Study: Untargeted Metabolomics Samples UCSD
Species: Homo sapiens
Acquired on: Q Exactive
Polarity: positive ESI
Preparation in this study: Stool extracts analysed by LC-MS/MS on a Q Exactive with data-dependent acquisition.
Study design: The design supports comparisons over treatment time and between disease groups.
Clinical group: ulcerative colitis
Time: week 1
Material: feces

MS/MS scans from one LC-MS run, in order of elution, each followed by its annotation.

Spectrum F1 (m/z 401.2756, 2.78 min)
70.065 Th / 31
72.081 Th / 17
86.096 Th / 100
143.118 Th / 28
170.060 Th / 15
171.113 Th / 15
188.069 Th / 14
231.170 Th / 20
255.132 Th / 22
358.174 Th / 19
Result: C19H37N4O5+; most likely C19H36N4O5 as [M+H]+. No structure assigned. Likely class: Polypeptides.
Peak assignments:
  70.065: C4H8N+
  72.081: C4H10N+
  86.096: C5H12N+
  143.118: C7H15N2O+
  170.060: C11H8NO+
  171.113: C8H15N2O2+
  231.170: C11H23N2O3+

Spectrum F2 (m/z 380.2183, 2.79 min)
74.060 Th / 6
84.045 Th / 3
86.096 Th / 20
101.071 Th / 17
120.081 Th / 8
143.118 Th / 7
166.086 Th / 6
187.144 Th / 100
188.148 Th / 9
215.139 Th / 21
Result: C19H30N3O5+; most likely C19H29N3O5 as [M+H]+. No structure assigned. Likely class: Polypeptides.
Peak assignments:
  74.060: C3H8NO+
  86.096: C5H12N+
  101.071: C4H9N2O+
  120.081: C8H10N+
  143.118: C7H15N2O+
  166.086: C9H12NO2+
  187.144: C9H19N2O2+
  215.139: C10H19N2O3+
Possible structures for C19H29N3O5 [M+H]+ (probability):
  Thr-Ile-Phe, CCC(C)C(NC(=O)C(N)C(C)O)C(=O)NC(Cc1ccccc1)C(=O)O (44%)
  Thr-Leu-Phe, CC(C)CC(NC(=O)C(N)C(C)O)C(=O)NC(Cc1ccccc1)C(=O)O (7%)
  none of these (49%)

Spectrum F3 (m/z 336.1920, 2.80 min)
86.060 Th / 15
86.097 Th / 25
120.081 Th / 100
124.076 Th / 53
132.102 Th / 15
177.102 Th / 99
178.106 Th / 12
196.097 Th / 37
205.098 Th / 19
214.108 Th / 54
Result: C17H26N3O4+; most likely C17H25N3O4 as [M+H]+. No structure assigned.
Peak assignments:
  86.060: C4H8NO+
  86.097: C5H12N+
  120.081: C8H10N+
  124.076: C7H10NO+
  132.102: C6H14NO2+
  177.102: C10H13N2O+
  196.097: C10H14NO3+
  205.098: C11H13N2O2+
  214.108: C10H16NO4+
Possible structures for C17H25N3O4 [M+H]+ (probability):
  Gly-Phe-Ile, CCC(C)C(NC(=O)C(Cc1ccccc1)NC(=O)CN)C(=O)O (14%)
  Gly-Phe-Leu, CC(C)CC(NC(=O)C(Cc1ccccc1)NC(=O)CN)C(=O)O (13%)
  Phe-Gly-Leu, CC(C)CC(NC(=O)CNC(=O)C(N)Cc1ccccc1)C(=O)O (4%)
  Phe-Gly-Ile, CCC(C)C(NC(=O)CNC(=O)C(N)Cc1ccccc1)C(=O)O (3%)
  none of these (66%)

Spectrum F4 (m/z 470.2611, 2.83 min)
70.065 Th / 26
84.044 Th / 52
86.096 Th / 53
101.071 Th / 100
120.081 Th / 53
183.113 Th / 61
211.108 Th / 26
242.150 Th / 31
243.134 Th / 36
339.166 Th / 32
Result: C21H36N5O7+; most likely C21H35N5O7 as [M+H]+. No structure assigned. Likely class: Polypeptides.
Peak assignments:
  70.065: C4H8N+
  84.044: C4H6NO+
  86.096: C5H12N+
  101.071: C4H9N2O+
  120.081: C8H10N+
  183.113: C9H15N2O2+
  211.108: C10H15N2O3+
  242.150: C11H20N3O3+
  243.134: C11H19N2O4+
  339.166: C15H23N4O5+

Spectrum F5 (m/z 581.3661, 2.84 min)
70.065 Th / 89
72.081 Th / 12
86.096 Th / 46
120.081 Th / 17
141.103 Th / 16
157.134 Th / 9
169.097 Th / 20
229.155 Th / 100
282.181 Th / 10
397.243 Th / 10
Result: C28H49N6O7+; most likely C28H48N6O7 as [M+H]+. No structure assigned. Likely class: Polypeptides.
Peak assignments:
  70.065: C4H8N+
  72.081: C4H10N+
  86.096: C5H12N+
  120.081: C8H10N+
  141.103: C7H13N2O+
  157.134: C8H17N2O+
  169.097: C8H13N2O2+
  229.155: C11H21N2O3+
  282.181: C14H24N3O3+

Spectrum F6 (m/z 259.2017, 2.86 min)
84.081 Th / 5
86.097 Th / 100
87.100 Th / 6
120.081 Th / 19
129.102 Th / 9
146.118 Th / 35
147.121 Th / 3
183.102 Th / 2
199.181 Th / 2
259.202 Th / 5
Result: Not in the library, but it fragments like H-Leu-Ile-OH (CCC(C)C(NC(=O)C(N)CC(C)C)C(=O)O) offset by +14.0157 = +CH2. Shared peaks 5, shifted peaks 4. Ion C13H27N2O3+, neutral C13H26N2O3. Probably one more CH2 (methylated form or homolog); the site is not known. The scaffold is a hypothesis.
Peak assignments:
  84.081: C5H10N+
  86.097: C5H12N+
  120.081: C8H10N+
  129.102: C6H13N2O+
  146.118: C7H16NO2+
  199.181: C11H23N2O+
  259.202: C13H27N2O3+ precursor

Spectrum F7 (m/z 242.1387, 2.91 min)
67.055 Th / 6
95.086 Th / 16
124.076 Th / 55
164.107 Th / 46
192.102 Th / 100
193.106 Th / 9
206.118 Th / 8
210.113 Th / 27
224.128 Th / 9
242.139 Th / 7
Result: Composition C12H20NO4+; not identified further.
Peak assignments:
  67.055: C5H7+
  95.086: C7H11+
  124.076: C7H10NO+
  164.107: C10H14NO+
  192.102: C11H14NO2+
  206.118: C12H16NO2+
  210.113: C11H16NO3+
  224.128: C12H18NO3+
  242.139: C12H20NO4+ precursor

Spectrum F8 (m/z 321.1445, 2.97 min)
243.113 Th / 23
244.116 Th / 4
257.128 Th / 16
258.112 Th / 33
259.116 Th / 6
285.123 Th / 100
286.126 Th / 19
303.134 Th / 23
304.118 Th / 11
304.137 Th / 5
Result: C16H21N2O5+; most likely C16H20N2O5 as [M+H]+. No structure assigned.
Peak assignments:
  243.113: C14H15N2O2+
  257.128: C15H17N2O2+
  258.112: C15H16NO3+
  285.123: C16H17N2O3+
  303.134: C16H19N2O4+
  304.118: C16H18NO5+

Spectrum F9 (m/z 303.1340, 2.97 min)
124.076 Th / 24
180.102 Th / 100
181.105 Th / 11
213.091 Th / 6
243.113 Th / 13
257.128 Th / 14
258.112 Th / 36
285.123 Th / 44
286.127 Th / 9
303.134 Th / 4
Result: Composition C16H19N2O4+; not identified further.
Peak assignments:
  124.076: C7H10NO+
  180.102: C10H14NO2+
  213.091: C14H13O2+
  243.113: C14H15N2O2+
  257.128: C15H17N2O2+
  258.112: C15H16NO3+
  285.123: C16H17N2O3+
  303.134: C16H19N2O4+ precursor

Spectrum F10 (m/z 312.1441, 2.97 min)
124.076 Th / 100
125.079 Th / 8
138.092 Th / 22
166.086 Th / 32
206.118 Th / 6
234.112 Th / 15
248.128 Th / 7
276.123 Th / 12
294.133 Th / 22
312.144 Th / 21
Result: Composition C15H22NO6+; not identified further.
Peak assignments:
  124.076: C7H10NO+
  138.092: C8H12NO+
  166.086: C9H12NO2+
  206.118: C12H16NO2+
  234.112: C13H16NO3+
  248.128: C14H18NO3+
  276.123: C15H18NO4+
  294.133: C15H20NO5+
  312.144: C15H22NO6+ precursor

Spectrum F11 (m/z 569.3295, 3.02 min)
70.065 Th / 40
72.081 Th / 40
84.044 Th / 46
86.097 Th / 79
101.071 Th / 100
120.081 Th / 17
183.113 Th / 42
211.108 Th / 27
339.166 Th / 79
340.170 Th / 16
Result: C26H45N6O8+; most likely C26H44N6O8 as [M+H]+. No structure assigned. Likely class: Polypeptides.
Peak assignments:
  70.065: C4H8N+
  72.081: C4H10N+
  84.044: C4H6NO+
  86.097: C5H12N+
  101.071: C4H9N2O+
  120.081: C8H10N+
  183.113: C9H15N2O2+
  211.108: C10H15N2O3+
  339.166: C15H23N4O5+
Possible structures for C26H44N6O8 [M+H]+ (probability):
  CCC(C)C(NC(=O)C(CCC(N)=O)NC(=O)C(NC(=O)C1CCC(=O)N1)C(C)C)C(=O)NC(C(=O)O)C(C)C (in silico) (6%)
  CC(C)CC(NC(=O)C(CCC(N)=O)NC(=O)C(NC(=O)C1CCC(=O)N1)C(C)C)C(=O)NC(C(=O)O)C(C)C (in silico) (5%)
  none of these (89%)

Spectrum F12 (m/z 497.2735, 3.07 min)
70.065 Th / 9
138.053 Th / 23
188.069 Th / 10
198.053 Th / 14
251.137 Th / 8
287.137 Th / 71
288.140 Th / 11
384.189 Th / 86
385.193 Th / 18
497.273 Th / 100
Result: C25H38N4NaO5+; most likely C25H38N4O5 as [M+Na]+. No structure assigned. Likely class: Polypeptides.
Peak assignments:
  70.065: C4H8N+
  138.053: C5H9NNaO2+
  188.069: C9H11NNaO2+
  198.053: C10H9NNaO2+
  251.137: C11H20N2NaO3+
  287.137: C14H20N2NaO3+
  384.189: C19H27N3NaO4+
  497.273: C25H38N4NaO5+ precursor
Possible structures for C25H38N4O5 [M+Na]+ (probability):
  CCC(C)C(NC(=O)C1CCCN1C(=O)C(Cc1ccccc1)NC(=O)C(N)C(C)C)C(=O)O (in silico) (7%)
  CC(C)CC(NC(=O)C1CCCN1C(=O)C(Cc1ccccc1)NC(=O)C(N)C(C)C)C(=O)O (in silico) (6%)
  none of these (87%)

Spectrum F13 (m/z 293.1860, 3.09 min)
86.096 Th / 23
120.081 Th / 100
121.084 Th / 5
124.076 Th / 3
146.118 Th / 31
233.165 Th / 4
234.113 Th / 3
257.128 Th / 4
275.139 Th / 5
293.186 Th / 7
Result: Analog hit: Phenylalanylisoleucine | CCC(C)C(NC(=O)C(N)Cc1ccccc1)C(=O)O | [M+H]+ | delta +14.0157 | +CH2. (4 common, 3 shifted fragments) Formula C16H24N2O3, [M+H]+. Treat the relationship as a lead only.
Peak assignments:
  86.096: C5H12N+
  120.081: C8H10N+
  146.118: C7H16NO2+
  293.186: C16H25N2O3+ precursor

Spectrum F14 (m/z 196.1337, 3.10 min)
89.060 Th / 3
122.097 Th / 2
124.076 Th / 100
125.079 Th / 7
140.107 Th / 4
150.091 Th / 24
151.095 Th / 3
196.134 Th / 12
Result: Composition C11H18NO2+; not identified further.
Peak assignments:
  124.076: C7H10NO+
  140.107: C8H14NO+
  150.091: C9H12NO+
  196.134: C11H18NO2+ precursor

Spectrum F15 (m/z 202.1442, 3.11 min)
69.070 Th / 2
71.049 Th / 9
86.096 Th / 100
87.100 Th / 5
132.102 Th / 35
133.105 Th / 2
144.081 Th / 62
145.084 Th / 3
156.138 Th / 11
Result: C10H20NO3+; most likely C10H19NO3 as [M+H]+. No structure assigned. Likely class: Carboxylic acids and derivatives.
Peak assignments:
  71.049: C4H7O+
  86.096: C5H12N+
  132.102: C6H14NO2+
  156.138: C9H18NO+

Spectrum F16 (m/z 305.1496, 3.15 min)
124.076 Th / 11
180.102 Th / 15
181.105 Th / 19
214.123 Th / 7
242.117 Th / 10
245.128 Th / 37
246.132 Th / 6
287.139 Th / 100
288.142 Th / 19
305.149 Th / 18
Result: C16H21N2O4+; most likely C16H20N2O4 as [M+H]+. No structure assigned. Likely class: Pyrrolines.
Peak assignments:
  124.076: C7H10NO+
  180.102: C10H14NO2+
  214.123: C14H16NO+
  242.117: C15H16NO2+
  245.128: C14H17N2O2+
  287.139: C16H19N2O3+
  305.149: C16H21N2O4+ precursor
Possible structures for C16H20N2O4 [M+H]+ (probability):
  CCC1=C(C=C2NC(=O)C(CCC(=O)O)=C2C)NC(=O)C1C (14%)
  CCC1C(=O)NC(C=C2NC(=O)C(CCC(=O)O)=C2C)=C1C (14%)
  none of these (72%)

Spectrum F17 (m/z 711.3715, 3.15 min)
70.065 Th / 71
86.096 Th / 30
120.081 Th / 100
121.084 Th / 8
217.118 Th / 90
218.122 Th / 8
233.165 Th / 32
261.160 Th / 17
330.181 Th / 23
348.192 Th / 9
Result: Composition C36H51N6O9+; not identified further. Likely class: Polypeptides.
Peak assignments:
  70.065: C4H8N+
  86.096: C5H12N+
  120.081: C8H10N+
  217.118: C9H17N2O4+
  233.165: C14H21N2O+
  261.160: C15H21N2O2+
  330.181: C18H24N3O3+
  348.192: C18H26N3O4+

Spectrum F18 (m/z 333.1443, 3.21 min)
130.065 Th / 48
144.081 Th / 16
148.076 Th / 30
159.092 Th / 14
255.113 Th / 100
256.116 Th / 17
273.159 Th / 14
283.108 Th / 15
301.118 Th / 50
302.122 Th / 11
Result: Ion formula probably C17H21N2O5+.
Peak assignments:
  130.065: C9H8N+
  144.081: C10H10N+
  148.076: C9H10NO+
  159.092: C10H11N2+
  255.113: C15H15N2O2+
  283.108: C16H15N2O3+
  301.118: C16H17N2O4+

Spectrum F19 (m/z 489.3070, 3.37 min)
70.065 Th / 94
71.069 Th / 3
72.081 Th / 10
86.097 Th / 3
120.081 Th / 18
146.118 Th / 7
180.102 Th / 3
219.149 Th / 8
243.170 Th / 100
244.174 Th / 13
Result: Composition C26H41N4O5+; not identified further. Likely class: Polypeptides.
Peak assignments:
  70.065: C4H8N+
  72.081: C4H10N+
  120.081: C8H10N+
  146.118: C7H16NO2+
  219.149: C13H19N2O+
  243.170: C12H23N2O3+

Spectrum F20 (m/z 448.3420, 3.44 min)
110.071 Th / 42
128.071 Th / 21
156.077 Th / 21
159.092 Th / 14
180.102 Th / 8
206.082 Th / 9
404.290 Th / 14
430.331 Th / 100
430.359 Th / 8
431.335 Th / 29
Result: Composition C27H46NO4+; not identified further. Likely class: Steroids and steroid derivatives.
Peak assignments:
  128.071: C6H10NO2+
  180.102: C10H14NO2+
  206.082: C11H12NO3+
  430.331: C27H44NO3+
